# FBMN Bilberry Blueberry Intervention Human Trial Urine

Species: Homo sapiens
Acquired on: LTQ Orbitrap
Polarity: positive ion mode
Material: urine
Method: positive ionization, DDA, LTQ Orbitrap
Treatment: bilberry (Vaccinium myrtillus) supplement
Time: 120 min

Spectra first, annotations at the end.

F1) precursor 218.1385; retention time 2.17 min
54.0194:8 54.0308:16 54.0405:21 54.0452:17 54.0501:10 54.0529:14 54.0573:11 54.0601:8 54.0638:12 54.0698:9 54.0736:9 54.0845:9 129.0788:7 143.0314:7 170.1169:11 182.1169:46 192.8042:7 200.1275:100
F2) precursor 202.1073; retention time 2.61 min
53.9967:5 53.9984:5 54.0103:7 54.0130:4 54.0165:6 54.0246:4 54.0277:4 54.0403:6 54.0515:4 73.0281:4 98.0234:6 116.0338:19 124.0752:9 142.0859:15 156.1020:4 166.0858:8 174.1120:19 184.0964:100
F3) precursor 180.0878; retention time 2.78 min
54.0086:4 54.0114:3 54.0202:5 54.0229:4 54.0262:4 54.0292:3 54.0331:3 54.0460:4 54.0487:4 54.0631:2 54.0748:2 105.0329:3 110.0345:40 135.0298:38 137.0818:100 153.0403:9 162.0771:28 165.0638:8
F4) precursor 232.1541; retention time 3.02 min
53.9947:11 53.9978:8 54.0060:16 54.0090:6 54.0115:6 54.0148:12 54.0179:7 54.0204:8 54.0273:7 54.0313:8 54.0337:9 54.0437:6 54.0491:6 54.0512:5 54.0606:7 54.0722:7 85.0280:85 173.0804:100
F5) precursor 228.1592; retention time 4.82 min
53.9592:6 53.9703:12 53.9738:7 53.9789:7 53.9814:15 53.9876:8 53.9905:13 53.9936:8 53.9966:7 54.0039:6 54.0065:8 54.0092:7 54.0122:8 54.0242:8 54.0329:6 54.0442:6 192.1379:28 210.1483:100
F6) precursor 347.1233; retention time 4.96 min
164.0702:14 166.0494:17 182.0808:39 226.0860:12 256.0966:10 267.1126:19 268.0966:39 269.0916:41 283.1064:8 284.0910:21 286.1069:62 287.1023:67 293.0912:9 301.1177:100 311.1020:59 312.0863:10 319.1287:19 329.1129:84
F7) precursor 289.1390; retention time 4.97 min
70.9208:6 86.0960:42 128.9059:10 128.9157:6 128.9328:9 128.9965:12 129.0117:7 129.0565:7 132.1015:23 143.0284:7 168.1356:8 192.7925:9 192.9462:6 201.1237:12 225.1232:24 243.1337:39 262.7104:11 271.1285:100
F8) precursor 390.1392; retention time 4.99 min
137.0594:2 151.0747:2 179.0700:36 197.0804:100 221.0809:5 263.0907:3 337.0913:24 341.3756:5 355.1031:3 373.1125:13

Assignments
F1 (218.1385): The ion is C10H20NO4+.
F2 (202.1073): Assigned ions: 184.0964 C9H14NO3+, 116.0338 C4H6NO3+. The ion is C9H16NO4+.
F3 (180.0878): Peaks explained: 137.0818 C6H9N4+, 110.0345 C4H4N3O+. C7H10N5O+; most likely C7H9N5O as [M+H]+. No structure assigned.
Structure candidates for C7H9N5O [M+H]+, most likely first: 0.16 CN(C)c1nc2nc[nH]c2c(=O)[nH]1 | 0.84 none of these
F4 (232.1541): The ion is C11H22NO4+.
F5 (228.1592): Assigned ions: 210.1483 C12H20NO2+, 192.1379 C12H18NO+, 53.9966 C2NO+. The ion is C12H22NO3+.
F6 (347.1233): C17H19N2O6+; most likely C17H18N2O6 as [M+H]+. No structure assigned.
F7 (289.1390): C12H21N2O6+; most likely C12H20N2O6 as [M+H]+. No structure assigned. Class: Carboxylic acids and derivatives.
F8 (390.1392): Assigned ions: 373.1125 C16H21O10+, 337.0913 C16H17O8+, 197.0804 C10H13O4+, 179.0700 C10H11O3+. C16H24NO10+; most likely C16H20O10 as [M+NH4]+. No structure assigned.
